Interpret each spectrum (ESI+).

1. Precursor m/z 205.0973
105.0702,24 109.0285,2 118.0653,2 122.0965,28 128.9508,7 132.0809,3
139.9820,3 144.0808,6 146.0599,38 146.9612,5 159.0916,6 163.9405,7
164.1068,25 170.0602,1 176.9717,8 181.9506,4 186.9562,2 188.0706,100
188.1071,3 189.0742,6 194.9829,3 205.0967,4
C11H13N2O2+; most likely C11H12N2O2 as [M+H]+. No structure assigned. Class: Indoles and derivatives. It comes off at 239 s.
Annotated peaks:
  105.0702 C8H9+ loss of C3H4N2O2
  122.0965 C8H12N+ loss of C3HNO2
  144.0808 C10H10N+ loss of CH3NO2
  146.0599 C9H8NO+ loss of C2H5NO
  159.0916 C10H11N2+ loss of CH2O2
  188.0706 C11H10NO2+ loss of NH3
  205.0967 C11H13N2O2+ precursor
Structure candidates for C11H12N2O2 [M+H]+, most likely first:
  0.18 Tryptophan, NC(Cc1c[nH]c2ccccc12)C(=O)O
  0.08 2-(1H-indol-3-ylmethylamino)acetic acid, O=C(O)CNCc1c[nH]c2ccccc12
  0.74 something else

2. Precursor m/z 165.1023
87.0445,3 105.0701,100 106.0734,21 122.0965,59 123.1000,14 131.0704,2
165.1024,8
The ion is C9H13N2O+. It comes off at 178 s.
Annotated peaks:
  105.0701 C8H9+ loss of CH4N2O
  122.0965 C8H12N+ loss of HNCO
  165.1024 C9H13N2O+ precursor
Structure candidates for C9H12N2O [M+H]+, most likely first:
  0.15 Phenethylurea, NC(=O)NCCc1ccccc1
  0.85 something else

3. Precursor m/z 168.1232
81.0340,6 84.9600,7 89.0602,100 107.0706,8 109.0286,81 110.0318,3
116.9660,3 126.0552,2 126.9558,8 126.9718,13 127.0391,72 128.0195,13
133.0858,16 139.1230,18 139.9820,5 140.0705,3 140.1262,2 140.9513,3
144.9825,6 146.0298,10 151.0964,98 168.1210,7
C6H18NO4+; most likely C6H14O4 as [M+NH4]+. No structure assigned. It comes off at 209 s.
Annotated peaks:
  81.0340 C5H5O+ loss of CH13NO3
  89.0602 C4H9O2+ loss of C2H9NO2
  107.0706 C4H11O3+ loss of C2H7NO
  133.0858 C6H13O3+ loss of H2O + NH3
  151.0964 C6H15O4+ loss of NH3
  168.1210 C6H18NO4+ precursor
Structure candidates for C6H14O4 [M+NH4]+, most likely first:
  0.29 Triethylene glycol, OCCOCCOCCO
  0.03 1-[1-(1-hydroxyethoxy)ethoxy]ethanol, CC(O)OC(C)OC(C)O
  0.68 something else

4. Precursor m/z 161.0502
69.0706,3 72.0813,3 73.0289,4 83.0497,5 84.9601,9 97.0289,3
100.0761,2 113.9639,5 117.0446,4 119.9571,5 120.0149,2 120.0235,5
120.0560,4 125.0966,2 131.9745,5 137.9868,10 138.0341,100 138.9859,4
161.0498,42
Not annotated. It comes off at 173 s.

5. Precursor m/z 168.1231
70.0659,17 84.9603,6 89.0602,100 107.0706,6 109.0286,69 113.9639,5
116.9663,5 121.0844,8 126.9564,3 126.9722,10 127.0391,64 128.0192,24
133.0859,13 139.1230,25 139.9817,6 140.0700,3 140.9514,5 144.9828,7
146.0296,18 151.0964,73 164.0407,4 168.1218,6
C6H18NO4+; most likely C6H14O4 as [M+NH4]+. No structure assigned. It comes off at 142 s.
Annotated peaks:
  89.0602 C4H9O2+ loss of C2H9NO2
  107.0706 C4H11O3+ loss of C2H7NO
  133.0859 C6H13O3+ loss of H2O + NH3
  151.0964 C6H15O4+ loss of NH3
  168.1218 C6H18NO4+ precursor
Structure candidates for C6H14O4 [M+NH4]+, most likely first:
  0.29 Triethylene glycol, OCCOCCOCCO
  0.03 1-[1-(1-hydroxyethoxy)ethoxy]ethanol, CC(O)OC(C)OC(C)O
  0.68 something else

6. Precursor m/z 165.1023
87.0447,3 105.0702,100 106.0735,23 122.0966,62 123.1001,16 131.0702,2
The ion is C9H13N2O+. It comes off at 112 s.
Annotated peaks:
  105.0702 C8H9+ loss of CH4N2O
  122.0966 C8H12N+ loss of HNCO
Structure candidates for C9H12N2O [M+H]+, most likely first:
  0.15 Phenethylurea, NC(=O)NCCc1ccccc1
  0.85 something else

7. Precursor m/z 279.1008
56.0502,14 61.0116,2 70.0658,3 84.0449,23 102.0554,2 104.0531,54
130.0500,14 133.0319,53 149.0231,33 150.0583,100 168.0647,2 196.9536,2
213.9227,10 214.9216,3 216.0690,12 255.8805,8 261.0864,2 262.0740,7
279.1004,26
C10H18N2O5S, seen as [M+H]+. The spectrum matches gamma-Glutamylmethionine, CSCCC(NC(=O)CCC(N)C(=O)O)C(=O)O (MSI level 2). Belongs to Carboxylic acids and derivatives. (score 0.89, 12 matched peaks). It comes off at 133 s.
Annotated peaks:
  56.0502 C3H6N+
  61.0116 C2H5S+
  84.0449 C4H6NO+ loss of C6H13NO4S
  102.0554 C4H8NO2+ (piece *CCC(N)C(=O)O)
  104.0531 C4H10NS+ loss of C6H9NO5
  130.0500 C5H8NO3+ (piece *C(=O)CCC(N)C(=O)O)
  133.0319 C5H9O2S+ (piece *C(CCSC)C(=O)O)
  150.0583 C5H12NO2S+ (piece *NC(CCSC)C(=O)O)
  168.0647 C8H10NO3+ loss of C2H9NO2S
  216.0690 C9H14NO3S+ loss of CH5NO2
  262.0740 C10H16NO5S+ loss of NH3
  279.1004 C10H19N2O5S+ precursor

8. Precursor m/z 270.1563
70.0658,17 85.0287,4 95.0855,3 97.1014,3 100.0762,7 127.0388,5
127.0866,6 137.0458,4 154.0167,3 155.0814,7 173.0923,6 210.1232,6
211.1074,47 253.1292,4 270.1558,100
Ion formula probably C11H20N5O3+. It comes off at 56 s.
Annotated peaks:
  70.0658 C4H8N+
  85.0287 C4H5O2+ loss of C7H15N5O
  95.0855 C7H11+ loss of C4H9N5O3
  97.1014 C7H13+ loss of C4H7N5O3
  100.0762 C5H10NO+ loss of C6H10N4O2
  127.0388 C6H7O3+ loss of C5H13N5
  127.0866 C6H11N2O+ loss of C5H9N3O2
  137.0458 C5H5N4O+ loss of C6H15NO2
  155.0814 C7H11N2O2+ loss of C4H9N3O
  173.0923 C7H13N2O3+ loss of C4H7N3
  210.1232 C10H16N3O2+ loss of CH4N2O
  211.1074 C10H15N2O3+ loss of CH5N3
  253.1292 C11H17N4O3+ loss of NH3
  270.1558 C11H20N5O3+ precursor

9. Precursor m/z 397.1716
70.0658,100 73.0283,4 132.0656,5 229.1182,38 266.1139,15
C17H25N4O7+; most likely C17H24N4O7 as [M+H]+. No structure assigned. It comes off at 131 s.
Annotated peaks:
  70.0658 C4H8N+
  132.0656 C5H10NO3+
  229.1182 C10H17N2O4+ loss of C7H8N2O3
  266.1139 C12H16N3O4+ loss of C5H9NO3
Structure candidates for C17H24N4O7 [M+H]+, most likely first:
  0.17 O=C1CCC(C(=O)NCC(=O)N2CCCC2C(=O)N2CC(O)CC2C(=O)O)N1 (in silico)
  0.83 something else

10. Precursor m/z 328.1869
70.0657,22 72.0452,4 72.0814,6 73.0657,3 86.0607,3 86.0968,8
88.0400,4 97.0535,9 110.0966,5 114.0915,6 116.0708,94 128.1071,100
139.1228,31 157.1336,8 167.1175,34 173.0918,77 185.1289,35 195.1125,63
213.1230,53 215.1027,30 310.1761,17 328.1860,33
C15H26N3O5+; most likely C15H25N3O5 as [M+H]+. No structure assigned. It comes off at 264 s.
Annotated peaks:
  70.0657 C4H8N+
  72.0814 C4H10N+
  86.0968 C5H12N+
  110.0966 C7H12N+
  114.0915 C6H12NO+
  116.0708 C5H10NO2+
  128.1071 C7H14NO+
  139.1228 C8H15N2+ loss of C7H11NO5
  157.1336 C8H17N2O+ loss of C7H9NO4
  167.1175 C9H15N2O+ loss of C6H11NO4
  173.0918 C7H13N2O3+ loss of C8H13NO2
  185.1289 C9H17N2O2+ loss of C6H9NO3
  195.1125 C10H15N2O2+ loss of C5H11NO3
  213.1230 C10H17N2O3+ loss of C5H9NO2
  215.1027 C9H15N2O4+ loss of C6H11NO
  310.1761 C15H24N3O4+ loss of H2O
  328.1860 C15H26N3O5+ precursor

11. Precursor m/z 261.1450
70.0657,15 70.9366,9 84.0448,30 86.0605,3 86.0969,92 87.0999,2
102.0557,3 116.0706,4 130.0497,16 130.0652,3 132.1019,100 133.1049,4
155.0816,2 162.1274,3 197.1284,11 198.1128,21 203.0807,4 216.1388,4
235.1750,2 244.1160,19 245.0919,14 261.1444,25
Putatively gamma-Glutamylleucine (C11H20N2O5, [M+H]+): CC(C)CC(NC(=O)CCC(N)C(=O)O)C(=O)O No standard was run, so an isomer is possible. (Carboxylic acids and derivatives). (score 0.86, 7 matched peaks). It comes off at 253 s.
Annotated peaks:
  84.0448 C4H6NO+ loss of C7H15NO4
  86.0605 C4H8NO+ loss of C7H13NO4
  86.0969 C5H12N+ loss of C6H9NO5
  102.0557 C4H8NO2+ loss of C7H13NO3
  130.0497 C5H8NO3+ loss of C6H13NO2
  132.1019 C6H14NO2+ loss of C5H7NO3
  198.1128 C10H16NO3+ loss of CH5NO2
  261.1444 C11H21N2O5+ precursor

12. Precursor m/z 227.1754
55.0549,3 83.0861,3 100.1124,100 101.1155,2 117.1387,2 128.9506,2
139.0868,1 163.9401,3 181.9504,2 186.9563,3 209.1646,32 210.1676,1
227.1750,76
The ion is C12H23N2O2+. It comes off at 265 s.
Annotated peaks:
  100.1124 C6H14N+ loss of C6H9NO2
  209.1646 C12H21N2O+ loss of H2O
  227.1750 C12H23N2O2+ precursor

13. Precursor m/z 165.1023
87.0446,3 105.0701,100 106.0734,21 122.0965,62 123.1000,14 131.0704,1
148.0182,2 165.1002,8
The ion is C9H13N2O+. It comes off at 84 s.
Annotated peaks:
  105.0701 C8H9+ loss of CH4N2O
  122.0965 C8H12N+ loss of HNCO
Structure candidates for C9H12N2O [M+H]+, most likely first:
  0.15 Phenethylurea, NC(=O)NCCc1ccccc1
  0.85 something else

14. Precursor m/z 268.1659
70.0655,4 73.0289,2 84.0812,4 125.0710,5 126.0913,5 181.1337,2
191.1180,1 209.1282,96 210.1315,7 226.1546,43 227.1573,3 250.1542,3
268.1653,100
C13H22N3O3+; most likely C13H21N3O3 as [M+H]+. No structure assigned. Class: Carboxylic acids and derivatives. It comes off at 246 s.
Annotated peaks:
  70.0655 C4H8N+ loss of C9H14N2O3
  84.0812 C5H10N+ loss of C8H12N2O3
  125.0710 C6H9N2O+ loss of C7H13NO2
  126.0913 C7H12NO+ loss of C6H10N2O2
  209.1282 C11H17N2O2+ loss of C2H5NO
  226.1546 C11H20N3O2+ loss of C2H2O
  268.1653 C13H22N3O3+ precursor
Structure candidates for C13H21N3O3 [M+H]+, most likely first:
  0.21 CC(=O)NCCCCC1NC(=O)C2CCCN2C1=O (in silico)
  0.79 something else

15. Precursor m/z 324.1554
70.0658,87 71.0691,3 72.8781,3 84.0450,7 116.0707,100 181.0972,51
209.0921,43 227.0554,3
C15H22N3O5+; most likely C15H21N3O5 as [M+H]+. No structure assigned. It comes off at 209 s.
Annotated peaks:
  70.0658 C4H8N+
  84.0450 C4H6NO+
  116.0707 C5H10NO2+
  181.0972 C9H13N2O2+ loss of C6H9NO3
  209.0921 C10H13N2O3+ loss of C5H9NO2
Structure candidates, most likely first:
  0.23 O=C1CCC(C(=O)N2CCCC2C(=O)N2CCCC2C(=O)O)N1 as [M+H]+ (in silico)
  0.05 Glu-Pro-Pro, NC(CCC(=O)O)C(=O)N1CCCC1C(=O)N1CCCC1C(=O)O as [M+H-H2O]+
  0.72 something else

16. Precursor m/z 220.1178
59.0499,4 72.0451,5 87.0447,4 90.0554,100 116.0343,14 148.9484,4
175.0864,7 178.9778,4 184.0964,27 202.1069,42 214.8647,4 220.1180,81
C9H17NO5, seen as [M+H]+. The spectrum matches pantothenic acid, CC(C)(CO)C(O)C(=O)NCCC(=O)O (MSI level 2). Stereochemistry is not determined. Compound class: Organic oxygen compounds > Organooxygen compounds. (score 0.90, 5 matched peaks). It comes off at 176 s.
Annotated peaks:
  72.0451 C3H6NO+ loss of C6H12O4
  90.0554 C3H8NO2+ loss of C6H10O3
  116.0343 C4H6NO3+ (piece *C(=O)NCCC(=O)O)
  184.0964 C9H14NO3+ loss of 2 H2O
  202.1069 C9H16NO4+ loss of H2O
  220.1180 C9H18NO5+ precursor

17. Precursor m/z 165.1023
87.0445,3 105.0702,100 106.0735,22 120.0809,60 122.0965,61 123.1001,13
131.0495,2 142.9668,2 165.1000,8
The ion is C9H13N2O+. It comes off at 138 s.
Annotated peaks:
  105.0702 C8H9+ loss of CH4N2O
  120.0809 C8H10N+ loss of CH3NO
  122.0965 C8H12N+ loss of HNCO
Structure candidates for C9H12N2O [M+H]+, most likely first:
  0.14 Phenethylurea, NC(=O)NCCc1ccccc1
  0.86 something else

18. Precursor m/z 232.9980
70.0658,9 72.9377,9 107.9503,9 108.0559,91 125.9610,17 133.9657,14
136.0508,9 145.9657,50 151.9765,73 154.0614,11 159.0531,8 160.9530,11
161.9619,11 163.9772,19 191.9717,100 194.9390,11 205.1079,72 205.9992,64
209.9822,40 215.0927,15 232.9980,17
Unknown. It comes off at 195 s.

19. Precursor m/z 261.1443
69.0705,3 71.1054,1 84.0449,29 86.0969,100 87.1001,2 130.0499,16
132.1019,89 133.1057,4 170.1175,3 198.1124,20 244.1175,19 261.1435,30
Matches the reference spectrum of gamma-Glutamylleucine. Formula C11H20N2O5, ion [M+H]+, structure CC(C)CC(NC(=O)CCC(N)C(=O)O)C(=O)O. A positional isomer or stereoisomer could give the same spectrum. Compound class: Organic acids and derivatives > Carboxylic acids and derivatives. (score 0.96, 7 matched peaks). It comes off at 229 s.
Annotated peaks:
  84.0449 C4H6NO+ loss of C7H15NO4
  86.0969 C5H12N+ loss of C6H9NO5
  130.0499 C5H8NO3+ loss of C6H13NO2
  132.1019 C6H14NO2+ loss of C5H7NO3
  170.1175 C9H16NO2+ loss of C2H5NO3
  198.1124 C10H16NO3+ loss of CH5NO2
  244.1175 C11H18NO5+ loss of NH3
  261.1435 C11H21N2O5+ precursor

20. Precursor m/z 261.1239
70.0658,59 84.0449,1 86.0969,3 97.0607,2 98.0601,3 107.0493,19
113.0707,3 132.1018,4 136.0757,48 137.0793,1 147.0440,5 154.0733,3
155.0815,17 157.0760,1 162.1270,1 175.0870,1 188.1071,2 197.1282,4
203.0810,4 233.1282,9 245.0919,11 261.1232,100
[M+H]+ of cyclo(tyrosyl-prolyl) (C14H16N2O3); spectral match. c1(CC2N=C(O)C3CCCN3C2=O)ccc(O)cc1. Compound class: Organic acids and derivatives / Carboxylic acids and derivatives. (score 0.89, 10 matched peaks). It comes off at 260 s.
Annotated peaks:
  70.0658 C4H8N+ pyrrolinium (proline/pyrrolidine immonium)
  98.0601 C5H8NO+ loss of C9H9NO2
  107.0493 C7H7O+ hydroxybenzyl
  113.0707 C5H9N2O+ loss of C9H8O2
  136.0757 C8H10NO+ tyrosine immonium
  147.0440 C9H7O2+ loss of C5H10N2O
  155.0815 C7H11N2O2+ (piece *C1N=C(O)C2CCCN2C1=O)
  188.1071 C12H14NO+ loss of C2H3NO2
  233.1282 C13H17N2O2+ loss of CO
  261.1232 C14H17N2O3+ precursor

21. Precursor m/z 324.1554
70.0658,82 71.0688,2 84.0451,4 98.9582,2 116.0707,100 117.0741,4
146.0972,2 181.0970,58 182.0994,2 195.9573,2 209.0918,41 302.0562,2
C15H22N3O5+; most likely C15H21N3O5 as [M+H]+. No structure assigned. It comes off at 220 s.
Annotated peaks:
  70.0658 C4H8N+
  116.0707 C5H10NO2+
  181.0970 C9H13N2O2+ loss of C6H9NO3
  209.0918 C10H13N2O3+ loss of C5H9NO2
Structure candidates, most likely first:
  0.23 O=C1CCC(C(=O)N2CCCC2C(=O)N2CCCC2C(=O)O)N1 as [M+H]+ (in silico)
  0.05 Glu-Pro-Pro, NC(CCC(=O)O)C(=O)N1CCCC1C(=O)N1CCCC1C(=O)O as [M+H-H2O]+
  0.72 something else

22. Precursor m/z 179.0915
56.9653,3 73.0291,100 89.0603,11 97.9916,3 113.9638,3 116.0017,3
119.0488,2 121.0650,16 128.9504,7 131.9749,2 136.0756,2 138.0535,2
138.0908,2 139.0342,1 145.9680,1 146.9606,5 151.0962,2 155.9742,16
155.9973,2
The ion is C7H15O5+. This ion alone may not settle the call. It comes off at 130 s.
Annotated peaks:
  73.0291 C3H5O2+ loss of C4H10O3
  89.0603 C4H9O2+ loss of C3H6O3

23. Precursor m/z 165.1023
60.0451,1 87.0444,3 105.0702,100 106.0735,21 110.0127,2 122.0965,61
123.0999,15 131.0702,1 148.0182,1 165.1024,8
The ion is C9H13N2O+. It comes off at 162 s.
Annotated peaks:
  105.0702 C8H9+ loss of CH4N2O
  122.0965 C8H12N+ loss of HNCO
  165.1024 C9H13N2O+ precursor
Structure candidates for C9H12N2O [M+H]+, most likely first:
  0.15 Phenethylurea, NC(=O)NCCc1ccccc1
  0.85 something else

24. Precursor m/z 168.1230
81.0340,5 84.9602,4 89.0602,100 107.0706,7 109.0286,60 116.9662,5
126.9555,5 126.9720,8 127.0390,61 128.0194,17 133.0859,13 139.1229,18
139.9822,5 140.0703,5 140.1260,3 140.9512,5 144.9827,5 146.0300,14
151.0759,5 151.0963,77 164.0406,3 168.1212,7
C6H18NO4+; most likely C6H14O4 as [M+NH4]+. No structure assigned. It comes off at 109 s.
Annotated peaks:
  81.0340 C5H5O+ loss of CH13NO3
  89.0602 C4H9O2+ loss of C2H9NO2
  107.0706 C4H11O3+ loss of C2H7NO
  133.0859 C6H13O3+ loss of H2O + NH3
  151.0963 C6H15O4+ loss of NH3
  168.1212 C6H18NO4+ precursor
Structure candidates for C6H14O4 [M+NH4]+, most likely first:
  0.29 Triethylene glycol, OCCOCCOCCO
  0.03 1-[1-(1-hydroxyethoxy)ethoxy]ethanol, CC(O)OC(C)OC(C)O
  0.68 something else

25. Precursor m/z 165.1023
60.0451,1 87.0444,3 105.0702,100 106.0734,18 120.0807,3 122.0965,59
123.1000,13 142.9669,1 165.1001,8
The ion is C9H13N2O+. It comes off at 150 s.
Annotated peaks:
  105.0702 C8H9+ loss of CH4N2O
  122.0965 C8H12N+ loss of HNCO
Structure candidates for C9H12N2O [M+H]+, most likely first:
  0.15 Phenethylurea, NC(=O)NCCc1ccccc1
  0.85 something else

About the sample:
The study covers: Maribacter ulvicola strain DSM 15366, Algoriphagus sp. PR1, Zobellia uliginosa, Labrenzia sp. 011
Study design: Marine bacteria were cultured in marine broth and extracted by solid-phase extraction with stepwise methanol elution (20, 50, 100%). The data are for metabolite profiling of the extracts, with no defined comparison.
This injection: medium: marine broth; extract: SPE with methanol steps (20, 50, 100%)
Dataset: SPE extracts of four marine bacteria cultured in marine broth
